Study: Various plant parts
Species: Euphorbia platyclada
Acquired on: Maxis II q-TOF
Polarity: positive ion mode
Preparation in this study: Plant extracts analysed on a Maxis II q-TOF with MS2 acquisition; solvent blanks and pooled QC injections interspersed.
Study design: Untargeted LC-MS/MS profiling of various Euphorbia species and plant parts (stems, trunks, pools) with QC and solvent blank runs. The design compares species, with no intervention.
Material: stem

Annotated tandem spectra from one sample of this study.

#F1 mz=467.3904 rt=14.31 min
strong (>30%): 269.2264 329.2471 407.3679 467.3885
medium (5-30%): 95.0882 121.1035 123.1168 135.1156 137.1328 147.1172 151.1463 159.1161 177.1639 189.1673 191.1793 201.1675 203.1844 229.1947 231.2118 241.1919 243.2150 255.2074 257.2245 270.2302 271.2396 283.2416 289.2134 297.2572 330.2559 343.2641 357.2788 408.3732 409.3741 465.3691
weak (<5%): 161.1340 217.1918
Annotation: Ion formula C32H51O2+; adduct and structure open. (p = 0.94).
Annotated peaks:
137.1328: C10H17+
147.1172: C11H15+
151.1463: C11H19+
159.1161: C12H15+
161.1340: C12H17+
177.1639: C13H21+
229.1947: C17H25+
231.2118: C17H27+
257.2245: C19H29+
269.2264: C20H29+
271.2396: C20H31+
283.2416: C21H31+
289.2134: C19H29O2+
297.2572: C22H33+
329.2471: C22H33O2+
343.2641: C23H35O2+
357.2788: C24H37O2+
407.3679: C30H47+ (C2H4O2 lost)
467.3885: precursor

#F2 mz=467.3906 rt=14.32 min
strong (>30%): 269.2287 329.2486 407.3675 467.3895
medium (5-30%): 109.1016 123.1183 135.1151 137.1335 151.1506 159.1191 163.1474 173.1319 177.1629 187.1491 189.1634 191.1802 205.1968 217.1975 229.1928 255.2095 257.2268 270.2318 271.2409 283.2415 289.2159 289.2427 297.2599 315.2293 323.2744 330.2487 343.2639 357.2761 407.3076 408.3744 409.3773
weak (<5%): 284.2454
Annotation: Ion formula C32H51O2+; adduct and structure open. (p = 0.94).
Annotated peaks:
109.1016: C8H13+
137.1335: C10H17+
173.1319: C13H17+
177.1629: C13H21+
187.1491: C14H19+
189.1634: C14H21+
205.1968: C15H25+
217.1975: C16H25+
229.1928: C17H25+
255.2095: C19H27+
257.2268: C19H29+
269.2287: C20H29+
271.2409: C20H31+
283.2415: C21H31+
289.2159: C19H29O2+
297.2599: C22H33+
315.2293: C21H31O2+
323.2744: C24H35+
329.2486: C22H33O2+
343.2639: C23H35O2+
357.2761: C24H37O2+
407.3675: C30H47+ (C2H4O2 lost)
467.3895: precursor

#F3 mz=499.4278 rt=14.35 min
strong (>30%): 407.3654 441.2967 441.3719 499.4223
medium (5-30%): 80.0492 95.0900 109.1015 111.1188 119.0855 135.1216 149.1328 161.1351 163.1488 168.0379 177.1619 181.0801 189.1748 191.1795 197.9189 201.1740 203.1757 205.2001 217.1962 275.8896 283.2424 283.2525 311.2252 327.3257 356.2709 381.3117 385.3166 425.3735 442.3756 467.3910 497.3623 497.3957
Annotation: Ion formula C32H55N2O2+; adduct and structure open. This ion alone may not settle the call. (p = 0.94).
Annotated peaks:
80.0492: C5H6N+
109.1015: C8H13+
119.0855: C9H11+
177.1619: C13H21+
217.1962: C16H25+
283.2424: C21H31+
327.3257: C21H43O2+
381.3117: C27H41O+
425.3735: C30H49O+ (C2H6N2O lost)
441.3719: C30H49O2+ (C2H6N2 lost)
499.4223: precursor

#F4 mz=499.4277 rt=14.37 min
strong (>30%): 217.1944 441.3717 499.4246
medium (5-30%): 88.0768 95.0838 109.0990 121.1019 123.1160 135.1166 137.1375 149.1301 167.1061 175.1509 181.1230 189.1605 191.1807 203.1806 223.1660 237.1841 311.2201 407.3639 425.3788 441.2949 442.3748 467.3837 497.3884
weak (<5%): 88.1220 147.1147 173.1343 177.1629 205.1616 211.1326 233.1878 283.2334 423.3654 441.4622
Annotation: Ion formula C32H55N2O2+; adduct and structure open. This ion alone may not settle the call. (p = 0.91).
Annotated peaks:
88.0768: C4H10NO+
95.0838: C7H11+
147.1147: C6H15N2O2+
167.1061: C10H15O2+
173.1343: C13H17+
177.1629: C13H21+
181.1230: C11H17O2+
189.1605: C9H21N2O2+
217.1944: C16H25+
233.1878: C16H25O+
237.1841: C15H25O2+
423.3654: C30H47O+ (C2H8N2O lost)
425.3788: C30H49O+ (C2H6N2O lost)
441.3717: C30H49O2+ (C2H6N2 lost)
499.4246: precursor

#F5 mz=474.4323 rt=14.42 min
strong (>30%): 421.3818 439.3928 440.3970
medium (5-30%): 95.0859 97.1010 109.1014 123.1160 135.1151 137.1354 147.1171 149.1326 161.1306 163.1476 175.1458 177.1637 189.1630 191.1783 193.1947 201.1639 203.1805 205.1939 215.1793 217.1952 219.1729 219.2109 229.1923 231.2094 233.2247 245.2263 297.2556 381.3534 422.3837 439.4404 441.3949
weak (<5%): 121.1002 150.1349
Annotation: C31H56NO2+; most likely C31H52O2 as [M+NH4]+. No structure assigned. (p = 0.99).
Annotated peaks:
95.0859: C7H11+
97.1010: C7H13+
109.1014: C8H13+
147.1171: C11H15+
161.1306: C12H17+
177.1637: C13H21+
189.1630: C14H21+
193.1947: C14H25+
201.1639: C15H21+
205.1939: C15H25+
215.1793: C16H23+
217.1952: C16H25+
219.1729: C15H23O+
219.2109: C16H27+
229.1923: C17H25+
231.2094: C17H27+
233.2247: C17H29+
245.2263: C18H29+
381.3534: C28H45+ (C3H11NO2 lost)
421.3818: C31H49+ (2 H2O + NH3 lost)
439.3928: C31H51O+ (H2O + NH3 lost)

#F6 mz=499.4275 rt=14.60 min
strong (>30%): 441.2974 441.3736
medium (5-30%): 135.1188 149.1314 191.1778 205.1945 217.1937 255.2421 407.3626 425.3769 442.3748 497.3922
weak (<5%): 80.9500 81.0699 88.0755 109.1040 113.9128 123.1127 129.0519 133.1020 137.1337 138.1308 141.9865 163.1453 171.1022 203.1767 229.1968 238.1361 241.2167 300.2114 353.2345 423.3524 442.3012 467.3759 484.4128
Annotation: Ion formula C32H55N2O2+; adduct and structure open. This ion alone may not settle the call. (p = 0.93).
Annotated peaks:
137.1337: C10H17+
205.1945: C15H25+
217.1937: C16H25+
255.2421: C15H31N2O+
425.3769: C30H49O+ (C2H6N2O lost)
441.3736: C30H49O2+ (C2H6N2 lost)

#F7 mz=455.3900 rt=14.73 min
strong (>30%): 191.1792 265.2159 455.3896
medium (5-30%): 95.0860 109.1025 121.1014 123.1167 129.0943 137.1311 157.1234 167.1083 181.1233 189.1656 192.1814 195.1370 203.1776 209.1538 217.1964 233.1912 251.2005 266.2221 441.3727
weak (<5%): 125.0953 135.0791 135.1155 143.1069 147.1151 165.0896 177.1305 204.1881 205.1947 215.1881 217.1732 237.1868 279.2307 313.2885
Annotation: Ion formula C31H51O2+; adduct and structure open. (p = 0.99).
Annotated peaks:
95.0860: C7H11+
109.1025: C8H13+
125.0953: C8H13O+
137.1311: C10H17+
143.1069: C8H15O2+
147.1151: C11H15+
157.1234: C9H17O2+
165.0896: C10H13O2+
167.1083: C10H15O2+
181.1233: C11H17O2+
189.1656: C14H21+
195.1370: C12H19O2+
205.1947: C15H25+
209.1538: C13H21O2+
217.1964: C16H25+
233.1912: C16H25O+
251.2005: C16H27O2+
265.2159: C17H29O2+
441.3727: C30H49O2+ (CH2 lost)
455.3896: precursor

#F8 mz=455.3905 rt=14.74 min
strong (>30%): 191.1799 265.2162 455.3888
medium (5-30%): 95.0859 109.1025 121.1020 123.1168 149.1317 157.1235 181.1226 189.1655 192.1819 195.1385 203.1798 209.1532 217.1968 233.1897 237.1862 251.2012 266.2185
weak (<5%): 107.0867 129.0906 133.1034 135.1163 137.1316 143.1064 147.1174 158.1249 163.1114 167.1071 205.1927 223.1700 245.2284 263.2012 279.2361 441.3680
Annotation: Ion formula C31H51O2+; adduct and structure open. (p = 0.99).
Annotated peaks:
95.0859: C7H11+
109.1025: C8H13+
137.1316: C10H17+
147.1174: C11H15+
157.1235: C9H17O2+
181.1226: C11H17O2+
189.1655: C14H21+
195.1385: C12H19O2+
205.1927: C15H25+
209.1532: C13H21O2+
217.1968: C16H25+
233.1897: C16H25O+
237.1862: C15H25O2+
251.2012: C16H27O2+
263.2012: C17H27O2+
265.2162: C17H29O2+
455.3888: precursor

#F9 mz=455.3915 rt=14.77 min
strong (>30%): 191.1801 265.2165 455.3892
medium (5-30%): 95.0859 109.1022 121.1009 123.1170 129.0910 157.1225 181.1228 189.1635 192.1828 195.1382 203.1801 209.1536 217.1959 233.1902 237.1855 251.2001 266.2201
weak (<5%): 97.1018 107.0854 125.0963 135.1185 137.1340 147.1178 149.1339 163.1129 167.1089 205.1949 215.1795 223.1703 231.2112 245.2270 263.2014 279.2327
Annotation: Ion formula C31H51O2+; adduct and structure open. (p = 0.99).
Annotated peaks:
95.0859: C7H11+
97.1018: C7H13+
109.1022: C8H13+
125.0963: C8H13O+
129.0910: C7H13O2+
137.1340: C10H17+
157.1225: C9H17O2+
181.1228: C11H17O2+
189.1635: C14H21+
195.1382: C12H19O2+
205.1949: C15H25+
209.1536: C13H21O2+
217.1959: C16H25+
231.2112: C17H27+
233.1902: C16H25O+
237.1855: C15H25O2+
251.2001: C16H27O2+
265.2165: C17H29O2+
455.3892: precursor

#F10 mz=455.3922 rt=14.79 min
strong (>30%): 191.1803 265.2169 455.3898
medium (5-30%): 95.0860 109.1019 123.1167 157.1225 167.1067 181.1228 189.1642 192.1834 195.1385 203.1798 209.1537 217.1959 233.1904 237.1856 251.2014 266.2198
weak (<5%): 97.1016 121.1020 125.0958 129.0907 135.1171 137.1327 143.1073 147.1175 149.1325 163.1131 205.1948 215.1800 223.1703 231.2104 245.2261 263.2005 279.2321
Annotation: Ion formula C31H51O2+; adduct and structure open. (p = 0.99).
Annotated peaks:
95.0860: C7H11+
109.1019: C8H13+
129.0907: C7H13O2+
137.1327: C10H17+
157.1225: C9H17O2+
167.1067: C10H15O2+
181.1228: C11H17O2+
189.1642: C14H21+
195.1385: C12H19O2+
205.1948: C15H25+
209.1537: C13H21O2+
215.1800: C16H23+
217.1959: C16H25+
233.1904: C16H25O+
237.1856: C15H25O2+
251.2014: C16H27O2+
265.2169: C17H29O2+
455.3898: precursor

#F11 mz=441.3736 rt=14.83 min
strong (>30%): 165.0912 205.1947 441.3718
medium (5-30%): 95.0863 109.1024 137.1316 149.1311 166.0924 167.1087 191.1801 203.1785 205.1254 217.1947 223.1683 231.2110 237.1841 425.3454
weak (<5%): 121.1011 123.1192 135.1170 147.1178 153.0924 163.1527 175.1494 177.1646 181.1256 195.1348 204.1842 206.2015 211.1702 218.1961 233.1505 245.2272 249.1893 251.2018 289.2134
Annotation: Ion formula C30H49O2+; adduct and structure open. (p = 0.97).
Annotated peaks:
95.0863: C7H11+
109.1024: C8H13+
137.1316: C10H17+
165.0912: C10H13O2+
177.1646: C13H21+
205.1947: C15H25+
217.1947: C16H25+
223.1683: C14H23O2+
231.2110: C17H27+
237.1841: C15H25O2+
425.3454: C29H45O2+ (CH4 lost)
441.3718: precursor

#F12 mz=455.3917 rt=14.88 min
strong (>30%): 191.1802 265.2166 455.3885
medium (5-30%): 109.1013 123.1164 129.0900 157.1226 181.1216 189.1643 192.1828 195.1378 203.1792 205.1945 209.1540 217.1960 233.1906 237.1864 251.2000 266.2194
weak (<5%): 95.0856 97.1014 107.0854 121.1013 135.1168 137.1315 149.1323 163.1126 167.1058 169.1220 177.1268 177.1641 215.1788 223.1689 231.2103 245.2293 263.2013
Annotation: Ion formula C31H51O2+; adduct and structure open. (p = 0.99).
Annotated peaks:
95.0856: C7H11+
97.1014: C7H13+
109.1013: C8H13+
129.0900: C7H13O2+
157.1226: C9H17O2+
163.1126: C11H15O+
167.1058: C10H15O2+
181.1216: C11H17O2+
189.1643: C14H21+
195.1378: C12H19O2+
205.1945: C15H25+
209.1540: C13H21O2+
217.1960: C16H25+
233.1906: C16H25O+
237.1864: C15H25O2+
251.2000: C16H27O2+
265.2166: C17H29O2+
455.3885: precursor

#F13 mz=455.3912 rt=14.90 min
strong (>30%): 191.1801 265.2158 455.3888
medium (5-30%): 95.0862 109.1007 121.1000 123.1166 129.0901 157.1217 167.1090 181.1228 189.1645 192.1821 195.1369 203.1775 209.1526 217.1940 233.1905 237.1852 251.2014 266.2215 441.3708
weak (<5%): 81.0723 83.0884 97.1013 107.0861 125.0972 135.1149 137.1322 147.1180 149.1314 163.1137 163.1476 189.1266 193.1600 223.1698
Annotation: Ion formula C31H51O2+; adduct and structure open. (p = 0.99).
Annotated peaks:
95.0862: C7H11+
109.1007: C8H13+
125.0972: C8H13O+
129.0901: C7H13O2+
137.1322: C10H17+
147.1180: C11H15+
157.1217: C9H17O2+
181.1228: C11H17O2+
189.1266: C13H17O+
189.1645: C14H21+
195.1369: C12H19O2+
209.1526: C13H21O2+
217.1940: C16H25+
233.1905: C16H25O+
237.1852: C15H25O2+
251.2014: C16H27O2+
265.2158: C17H29O2+
441.3708: C30H49O2+ (CH2 lost)
455.3888: precursor

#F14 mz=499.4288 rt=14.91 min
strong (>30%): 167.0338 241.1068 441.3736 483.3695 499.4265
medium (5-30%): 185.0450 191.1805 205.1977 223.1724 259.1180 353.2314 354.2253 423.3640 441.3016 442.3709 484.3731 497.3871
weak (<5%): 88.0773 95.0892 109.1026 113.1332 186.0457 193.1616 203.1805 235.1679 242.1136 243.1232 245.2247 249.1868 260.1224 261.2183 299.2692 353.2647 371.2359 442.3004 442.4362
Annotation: Unassigned.

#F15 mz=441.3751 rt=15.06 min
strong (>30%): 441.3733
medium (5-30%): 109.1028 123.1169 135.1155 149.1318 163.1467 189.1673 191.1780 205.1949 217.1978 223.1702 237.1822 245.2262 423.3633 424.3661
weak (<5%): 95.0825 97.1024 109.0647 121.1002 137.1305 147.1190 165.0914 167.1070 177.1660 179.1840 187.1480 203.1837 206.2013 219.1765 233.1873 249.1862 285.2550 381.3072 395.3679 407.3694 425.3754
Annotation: Ion formula C30H49O2+; adduct and structure open. (p = 0.99).
Annotated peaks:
97.1024: C7H13+
109.0647: C7H9O+
109.1028: C8H13+
165.0914: C10H13O2+
167.1070: C10H15O2+
187.1480: C14H19+
205.1949: C15H25+
219.1765: C15H23O+
223.1702: C14H23O2+
233.1873: C16H25O+
237.1822: C15H25O2+
245.2262: C18H29+
249.1862: C16H25O2+
285.2550: C21H33+
395.3679: C29H47+ (CH2O2 lost)
423.3633: C30H47O+ (H2O lost)
441.3733: precursor

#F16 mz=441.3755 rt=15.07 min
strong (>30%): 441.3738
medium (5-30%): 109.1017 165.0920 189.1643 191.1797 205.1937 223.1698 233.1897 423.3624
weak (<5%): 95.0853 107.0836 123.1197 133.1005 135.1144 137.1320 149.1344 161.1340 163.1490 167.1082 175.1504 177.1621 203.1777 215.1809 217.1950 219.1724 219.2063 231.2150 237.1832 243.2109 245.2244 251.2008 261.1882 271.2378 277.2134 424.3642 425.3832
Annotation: Ion formula C30H49O2+; adduct and structure open. (p = 0.98).
Annotated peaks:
95.0853: C7H11+
107.0836: C8H11+
109.1017: C8H13+
133.1005: C10H13+
137.1320: C10H17+
161.1340: C12H17+
165.0920: C10H13O2+
167.1082: C10H15O2+
177.1621: C13H21+
189.1643: C14H21+
205.1937: C15H25+
215.1809: C16H23+
217.1950: C16H25+
219.1724: C15H23O+
223.1698: C14H23O2+
233.1897: C16H25O+
237.1832: C15H25O2+
243.2109: C18H27+
245.2244: C18H29+
251.2008: C16H27O2+
277.2134: C18H29O2+
423.3624: C30H47O+ (H2O lost)
441.3738: precursor

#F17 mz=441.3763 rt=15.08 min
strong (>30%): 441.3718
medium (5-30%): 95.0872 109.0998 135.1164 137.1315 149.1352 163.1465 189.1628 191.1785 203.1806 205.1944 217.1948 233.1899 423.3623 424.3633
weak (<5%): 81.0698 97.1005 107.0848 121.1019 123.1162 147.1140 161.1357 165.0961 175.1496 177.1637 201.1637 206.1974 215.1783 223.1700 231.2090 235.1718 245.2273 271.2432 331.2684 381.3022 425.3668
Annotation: Ion formula C30H49O2+; adduct and structure open. (p = 0.98).
Annotated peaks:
81.0698: C6H9+
95.0872: C7H11+
97.1005: C7H13+
107.0848: C8H11+
109.0998: C8H13+
137.1315: C10H17+
175.1496: C13H19+
177.1637: C13H21+
189.1628: C14H21+
201.1637: C15H21+
205.1944: C15H25+
215.1783: C16H23+
217.1948: C16H25+
223.1700: C14H23O2+
231.2090: C17H27+
233.1899: C16H25O+
235.1718: C15H23O2+
245.2273: C18H29+
271.2432: C20H31+
423.3623: C30H47O+ (H2O lost)
441.3718: precursor

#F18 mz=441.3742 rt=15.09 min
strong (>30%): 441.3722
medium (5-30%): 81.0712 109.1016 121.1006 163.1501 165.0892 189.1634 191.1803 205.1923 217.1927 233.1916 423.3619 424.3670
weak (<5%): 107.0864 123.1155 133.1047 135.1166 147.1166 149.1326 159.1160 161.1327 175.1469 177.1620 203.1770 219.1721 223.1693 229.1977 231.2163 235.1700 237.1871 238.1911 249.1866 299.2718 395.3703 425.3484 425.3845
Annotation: Ion formula C30H49O2+; adduct and structure open. (p = 0.99).
Annotated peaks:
81.0712: C6H9+
107.0864: C8H11+
109.1016: C8H13+
147.1166: C11H15+
159.1160: C12H15+
161.1327: C12H17+
165.0892: C10H13O2+
175.1469: C13H19+
177.1620: C13H21+
189.1634: C14H21+
217.1927: C16H25+
219.1721: C15H23O+
223.1693: C14H23O2+
229.1977: C17H25+
233.1916: C16H25O+
235.1700: C15H23O2+
237.1871: C15H25O2+
249.1866: C16H25O2+
299.2718: C22H35+
395.3703: C29H47+ (CH2O2 lost)
423.3619: C30H47O+ (H2O lost)
441.3722: precursor
Structure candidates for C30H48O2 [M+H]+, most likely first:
Olean-12-en-28-oic acid, CC1(C)CCC2(C(=O)O)CCC3(C)C(=CCC4C5(C)CCCC(C)(C)C5CCC43C)C2C1 0.07
Soyaspongenol C, CC1(C)C=CC2(C)CCC3(C)C(=CCC4C5(C)CCC(O)C(C)(CO)C5CCC43C)C2C1 0.04
ursolic aldehyde, CC1CCC2(C=O)CCC3(C)C(=CCC4C5(C)CCC(O)C(C)(C)C5CCC43C)C2C1C 0.04
none of these 0.85
